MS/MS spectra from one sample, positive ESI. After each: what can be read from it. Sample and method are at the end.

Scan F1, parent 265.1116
(81.0452,1080) C4H5N2+, (85.0289,431), (90.0554,1310), (104.1073,2395), (122.0714,10000) C6H8N3+, (123.0749,514), (132.0768,4651), (134.0326,756), (144.0478,2661) C6H10NOS+
Annotation: The ion is C12H17N4OS+. Retention 19 s.

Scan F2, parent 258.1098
(60.0815,697) C3H10N+, (70.0657,1442), (84.0812,1064), (86.0969,5249) C5H12N+, (104.1073,10000) C5H14NO+, (105.1105,479), (112.1122,406), (123.0554,502), (124.9999,2256) C2H6O4P+, (126.0662,715), (132.1019,2629), (134.0448,455), (137.0458,514), (184.0733,986), (240.0531,696), (258.1096,2729) C8H21NO6P+ precursor
Annotation: Formula C8H20NO6P, ion [M+H]+. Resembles Glycero-3-phosphocholine (C(C[N+](C)(C)C)OP(=O)([O-])OCC(O)CO) but not peak for peak; possibly an isomer. Retention 20 s.

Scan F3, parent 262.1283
(59.0498,445) C3H7O+, (60.0815,1125) C3H10N+, (84.0813,554) C5H10N+, (85.0289,10000) C4H5O2+, (90.0553,1178) C3H8NO2+, (132.0768,4819), (144.1018,428) C7H14NO2+, (145.0495,558) C6H9O4+, (262.1277,3230) C11H20NO6+ precursor
Annotation: Lipid: CAR 4:1;O2 (C11H19NO6, [M+H]+). Retention 21 s.

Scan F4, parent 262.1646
(59.0498,538) C3H7O+, (60.0815,1066) C3H10N+, (84.0813,409) C5H10N+, (85.0289,10000) C4H5O2+, (90.0554,831) C3H8NO2+, (132.0768,3206), (145.0495,744) C6H9O4+, (246.1333,513) C11H20NO5+ (loss of CH4), (262.1648,3967) C12H24NO5+ precursor
Annotation: Lipid: CAR 5:0;O (C12H23NO5, [M+H]+). Only the carbons, unsaturation and extra oxygens of the chain are known. Retention 23 s.

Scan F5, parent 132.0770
(84.0448,498), (86.0969,6035), (90.0554,10000) C3H8NO2+ (loss of CH2N2), (132.0768,5688) C4H10N3O2+ precursor
Annotation: The ion is C4H10N3O2+. Possibly formed in the source. Retention 25 s.

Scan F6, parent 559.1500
(70.0657,1311) C4H8N+, (84.0812,1143) C5H10N+, (86.0968,777) C5H12N+, (104.1073,751) C5H14NO+, (136.0615,664), (137.0462,1455) C5H5N4O+, (159.0277,10000), (163.9776,1132), (169.9859,791), (184.0729,767), (185.9596,2273), (201.9333,882), (291.0702,7148), (292.0725,773)
Annotation: The ion is C20H24N8NaO10+. Retention 27 s.

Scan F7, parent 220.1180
(60.0816,1083), (70.0294,632) C3H4NO+, (72.0451,1212) C3H6NO+, (85.0289,9507), (85.0653,1115) C5H9O+, (86.0322,804), (90.0554,10000) C3H8NO2+, (95.0496,785) C6H7O+, (98.0241,1514) C4H4NO2+, (103.0757,802) C5H11O2+, (104.1073,766), (116.0346,1179) C4H6NO3+, (124.0759,1464) C7H10NO+ (loss of C2H8O4), (142.0861,627) C7H12NO2+ (loss of C2H6O3), (158.0600,939), (159.0651,1057), (175.0867,1227), (184.0968,2100) C9H14NO3+ (loss of 2 H2O), (197.9521,818), (202.1073,3123) C9H16NO4+ (loss of H2O), (218.1384,2900), (220.1178,5063) C9H18NO5+ precursor
Annotation: Tentative: pantothenic acid (C9H17NO5, [M+H]+), O=C(O)CCNC(=O)C(O)C(C)(C)CO, or a close isomer. Retention 27 s.

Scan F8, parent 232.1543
(58.0658,678) C3H8N+, (60.0815,1221) C3H10N+, (70.0658,3281) C4H8N+, (71.0691,1439), (83.0498,705) C5H7O+, (84.0449,702) C4H6NO+, (85.0289,5498) C4H5O2+, (86.0969,632) C5H12N+, (90.0553,593) C3H8NO2+, (100.0761,642) C5H10NO+, (130.0499,692) C5H8NO3+, (132.0767,1061), (132.1022,653) C6H14NO2+, (142.0864,1390) C7H12NO2+ (loss of C4H10O2), (143.0898,1947), (144.0922,630), (173.0809,699) C8H13O4+ (loss of C3H9N), (230.1579,10000), (232.1548,1510) C11H22NO4+ precursor
Annotation: CAR 4:0, C11H21NO4, [M+H]+; acylcarnitine by its class-specific fragments. Branching and the place of the chain on the backbone are not determined. Retention 28 s.

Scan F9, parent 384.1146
(70.0667,863), (81.0350,613), (84.0823,698), (86.0979,1255), (90.0564,1443), (104.1074,1694), (110.0715,950) C5H8N3+, (114.0665,835) C4H8N3O+, (120.0809,667) C8H10N+, (126.0221,674), (132.0768,5039) C4H10N3O2+, (136.0619,2443) C5H6N5+ protonated adenine, (137.0458,1312), (162.0774,3394), (184.0734,2107), (188.0567,1265), (192.0515,1710), (206.0672,750), (234.0621,1068), (252.0725,10000), (253.0747,1047), (384.1119,2720) C14H18N5O8+ precursor
Annotation: [M+H]+ of C14H17N5O8: S-N6-succinyladenosine, O=C(O)CC(Nc1ncnc2c1ncn2C1OC(CO)C(O)C1O)C(=O)O. Retention 29 s.
Chance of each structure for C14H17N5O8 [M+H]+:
S-N6-succinyladenosine, O=C(O)CC(Nc1ncnc2c1ncn2C1OC(CO)C(O)C1O)C(=O)O (0.92)
other (0.08)

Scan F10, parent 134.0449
(74.0242,670) C2H4NO2+ (loss of C2H4O2), (86.0969,3647), (87.0558,497), (87.1003,440), (90.0554,10000) C3H8NO2+ (loss of CO2), (91.0587,719), (132.0768,5205)
Annotation: Ion C4H8NO4+, likely [M+H]+ of C4H7NO4; structure open. Retention 31 s.
Chance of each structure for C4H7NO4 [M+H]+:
2-(carboxyamino)propanoic acid, CC(NC(=O)O)C(=O)O (0.14)
Aspartic acid, NC(CC(=O)O)C(=O)O (0.06)
2-[carboxy(methyl)amino]acetic acid, CN(CC(=O)O)C(=O)O (0.04)
other (0.76)

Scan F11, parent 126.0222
(80.0499,251), (81.0532,433), (82.0657,241), (84.0449,433), (84.9602,1008), (108.0116,5791) C2H6NO2S+ (loss of H2O), (109.0401,395), (110.0239,961), (124.0589,3145), (126.0220,10000) C2H8NO3S+ precursor
Annotation: [M+H]+ of C2H7NO3S: Taurine, NCCS(=O)(=O)O. Retention 32 s.
Chance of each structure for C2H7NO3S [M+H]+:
Taurine, NCCS(=O)(=O)O (0.95)
other (0.05)

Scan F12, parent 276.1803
(60.0815,1198) C3H10N+, (69.0705,1125) C5H9+, (70.0657,883) C4H8N+, (81.0340,1146) C5H5O+, (84.0449,684) C4H6NO+, (84.0813,1140) C5H10N+, (85.0289,10000) C4H5O2+, (86.0969,842) C5H12N+, (97.0651,680) C6H9O+, (109.0283,616) C6H5O2+, (113.0000,8496), (115.0756,784) C6H11O2+, (136.9311,2378), (144.1019,682) C7H14NO2+, (154.9416,2654), (159.0278,926), (172.9523,1575), (197.9521,981), (200.0853,1261), (236.9409,888), (252.9184,2260), (276.1800,5527) C13H26NO5+ precursor
Annotation: acylcarnitine; CAR 6:0;O; C13H25NO5; [M+H]+. Only the carbons, unsaturation and extra oxygens of the chain are known. Retention 32 s.

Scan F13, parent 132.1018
(86.0969,3572) C5H12N+ (loss of CH2O2), (87.0558,440), (90.0554,10000) C3H8NO2+ (loss of C3H6)
Annotation: Ion C6H14NO2+, likely [M+H]+ of C6H13NO2; structure open. Retention 33 s.
Chance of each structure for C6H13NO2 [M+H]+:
2-(propan-2-ylamino)propanoic acid, CC(C)NC(C)C(=O)O (0.06)
Leucine, CC(C)CC(N)C(=O)O (0.05)
other (0.89)

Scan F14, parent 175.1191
(60.0564,3743), (70.0658,10000) C4H8N+, (72.0814,498) C4H10N+, (113.0711,1065), (116.0708,3088) C5H10NO2+ (loss of CH5N3), (130.0974,1147) C5H12N3O+ (loss of CH3NO), (135.0033,417), (158.0923,820) C6H12N3O2+ (loss of NH3), (159.0764,1141), (175.1192,4438) C6H15N4O2+ precursor
Annotation: C6H14N4O2, [M+H]+: Arginine or an isomer (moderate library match). N=C(N)NCCCC(N)C(=O)O. Retention 34 s.

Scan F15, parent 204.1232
(60.0815,1379) C3H10N+, (84.0812,609) C5H10N+, (85.0289,10000) C4H5O2+, (86.0322,433), (112.1123,1722) C7H14N+ (loss of C2H4O4), (118.0652,1785) C8H8N+ (loss of CH10O4), (129.1387,1168), (132.0808,502) C9H10N+ (loss of H8O4), (144.0808,1075), (145.0495,910) C6H9O4+ (loss of C3H9N), (146.0600,5449), (159.0916,677), (188.0705,7041), (189.0739,615), (204.1230,3264) C9H18NO4+ precursor
Annotation: The ion is C9H18NO4+. Retention 40 s.

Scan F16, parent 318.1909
(57.0342,422) C3H5O+, (60.0815,1691) C3H10N+, (69.0705,4619) C5H9+, (70.0658,610) C4H8N+, (71.0497,2067) C4H7O+, (79.0549,654) C6H7+, (84.0449,443) C4H6NO+, (84.0813,867) C5H10N+, (85.0289,2988) C4H5O2+, (86.0969,4746) C5H12N+, (93.0704,538) C7H9+, (97.0652,1964) C6H9O+, (115.0756,2852) C6H11O2+, (126.0222,423), (144.1019,379) C7H14NO2+, (157.0860,955) C8H13O3+, (169.9856,622), (181.9797,400), (197.9518,1180), (277.9178,789), (300.1438,529), (318.1908,10000) C15H28NO6+ precursor
Annotation: [M+H]+ of CAR 8:1;O2, C15H27NO6 (rule-based lipid annotation). Retention 43 s.

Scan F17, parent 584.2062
(70.0659,992) C4H8N+, (71.0610,513) C3H7N2+, (77.0062,917) C2H5OS+, (84.0450,410) C4H6NO+, (104.1071,962) C5H14NO+, (118.0322,2534) C4H8NOS+, (130.0322,469) C5H8NOS+, (130.0497,1021) C5H8NO3+, (131.0452,1328) C4H7N2O3+, (137.0456,545), (147.0588,5361) C5H11N2OS+, (149.0742,2179) C5H13N2OS+, (177.0331,2673), (181.0465,411), (184.0737,501), (185.0382,1324), (231.0431,3501), (325.0996,10000), (326.1009,1289), (379.1109,428), (436.1304,482), (454.1416,2695)
Annotation: Ion C21H38N5O10S2+, likely [M+H]+ of C21H37N5O10S2; structure open. Retention 46 s.
Chance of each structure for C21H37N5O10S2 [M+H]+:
CC(C)(CO)C(O)C(=O)NCCC(=O)NCCSSCC(NC(=O)CCC(N)C(=O)O)C(=O)NCC(=O)O (in silico) (0.23)
other (0.77)

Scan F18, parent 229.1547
(58.0658,482) C3H8N+, (60.0815,607) C3H10N+, (70.0658,2954) C4H8N+, (71.0690,142), (85.0288,144) C4H5O2+, (86.0970,194) C5H12N+, (114.0552,347) C5H8NO2+, (114.0915,167) C6H12NO+, (116.0708,153) C5H10NO2+, (124.0760,272) C7H10NO+, (136.9311,121), (142.0862,2800) C7H12NO2+ (loss of C4H9NO), (143.0901,206), (150.1026,1204), (151.1057,140), (170.0810,164) C8H12NO3+ (loss of C3H9N), (196.1081,1830), (197.1120,170), (229.1545,10000) C11H21N2O3+ precursor
Annotation: The ion is C11H21N2O3+. Retention 48 s.
Chance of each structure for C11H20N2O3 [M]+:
Tmap, CC(C(=O)N1CCCC1C(=O)[O-])[N+](C)(C)C (0.30)
other (0.70)

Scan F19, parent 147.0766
(84.0449,10000) C4H6NO+ (loss of CH5NO2), (84.0813,1104), (87.0446,496), (102.0554,1236) C4H8NO2+ (loss of CH3NO), (130.0500,3860) C5H8NO3+ (loss of NH3)
Annotation: [M+H]+ of Glutamine (C5H10N2O3); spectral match. N=C(O)CCC(N)C(=O)O. Retention 50 s.

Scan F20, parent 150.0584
(56.0502,4131) C3H6N+ (loss of C2H6O2S), (56.9655,561), (61.0113,1814) C2H5S+ (loss of C3H7NO2), (67.0548,599) C5H7+ (loss of H5NO2S), (68.9827,508), (79.0549,731), (81.0704,540), (82.0142,510), (84.0449,10000) C4H6NO+ (loss of CH6OS), (85.0482,2172), (87.0269,535) C4H7S+ (loss of CH5NO2), (95.0494,586), (100.0248,606), (102.0553,3186) C4H8NO2+ (loss of CH4S), (104.0532,2595) C4H10NS+ (loss of CH2O2), (105.0701,1124), (123.0804,550), (128.0193,1136), (130.0500,1351), (131.0540,580), (133.0318,1926) C5H9O2S+ (loss of NH3), (150.0547,579)
Annotation: The ion is C5H12NO2S+. Retention 50 s.

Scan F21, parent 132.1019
(86.0969,1124) C5H12N+ (loss of CH2O2), (87.0557,443), (90.0554,10000) C3H8NO2+ (loss of C3H6)
Annotation: Ion C6H14NO2+, likely [M+H]+ of C6H13NO2; structure open. Class: Carboxylic acids and derivatives. Retention 55 s.
Chance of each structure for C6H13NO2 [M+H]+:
2-(propan-2-ylamino)propanoic acid, CC(C)NC(C)C(=O)O (0.06)
Leucine, CC(C)CC(N)C(=O)O (0.05)
other (0.89)

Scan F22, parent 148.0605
(56.0502,464) C3H6N+ (loss of C2H4O4), (84.0449,10000) C4H6NO+ (loss of CH2O2 + H2O), (84.0813,1528), (85.0482,584), (102.0552,1068) C4H8NO2+ (loss of CH2O2), (130.0499,3889) C5H8NO3+ (loss of H2O)
Annotation: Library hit: glutamic acid; C5H9NO4; [M+H]+; NC(CCC(=O)O)C(=O)O. No standard was run, so an isomer is possible. Retention 56 s.

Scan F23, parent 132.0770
(84.0449,545), (86.0969,1560), (90.0554,10000) C3H8NO2+ (loss of CH2N2), (132.0768,5864) C4H10N3O2+ precursor
Annotation: The ion is C4H10N3O2+. Possibly formed in the source. Retention 58 s.

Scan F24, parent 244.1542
(55.0549,468) C4H7+, (56.9654,508), (70.0658,509) C4H8N+, (72.0814,811) C4H10N+, (81.0341,481) C5H5O+, (81.0704,462) C6H9+, (83.0497,605) C5H7O+, (84.0812,712) C5H10N+, (85.0289,5693) C4H5O2+, (90.0554,615) C3H8NO2+, (95.0858,431) C7H11+, (98.9844,1365), (100.0762,723) C5H10NO+, (109.0289,431) C6H5O2+, (112.0508,10000), (132.0767,848), (163.9688,456), (181.9795,1182), (185.0806,745) C9H13O4+ (loss of C3H9N), (199.9900,579), (214.1183,525), (244.1538,1516) C12H22NO4+ precursor
Annotation: Level 3: CAR 5:1 | C12H21NO4 | [M+H]+. Retention 67 s.

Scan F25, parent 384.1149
(70.0658,1075) C4H8N+, (81.0704,1403) C6H9+, (84.0813,1186) C5H10N+, (86.0970,1364) C5H12N+, (90.0555,1041) C3H8NO2+, (97.0652,1026) C6H9O+, (98.9846,1584), (104.1074,2568), (110.0717,1035) C5H8N3+, (126.0222,1226), (132.0768,4668) C4H10N3O2+, (136.0621,2213) C5H6N5+ protonated adenine, (137.0458,2362), (162.0775,3694), (184.0729,1821), (188.0568,1437), (192.0518,2263), (234.0622,934), (251.1136,957) C11H15N4O3+, (252.0724,10000), (253.0760,1154), (384.1145,3206) C14H18N5O8+ precursor
Annotation: [M+H]+ of C14H17N5O8: S-N6-succinyladenosine, O=C(O)CC(Nc1ncnc2c1ncn2C1OC(CO)C(O)C1O)C(=O)O. Class: Purine nucleosides. Retention 70 s.
Chance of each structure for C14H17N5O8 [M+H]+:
S-N6-succinyladenosine, O=C(O)CC(Nc1ncnc2c1ncn2C1OC(CO)C(O)C1O)C(=O)O (0.92)
other (0.08)

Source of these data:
Species: Mus musculus
Mass spectrometer: Q Exactive
Preparation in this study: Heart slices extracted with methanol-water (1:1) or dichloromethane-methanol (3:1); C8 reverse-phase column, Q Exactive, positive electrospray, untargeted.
Material: heart slices
Latitude and longitude as deposited: 35.19 N, 97.44 W
Extract: methanol-water (1:1)
Method: C8 column, positive mode, Q Exactive
Study: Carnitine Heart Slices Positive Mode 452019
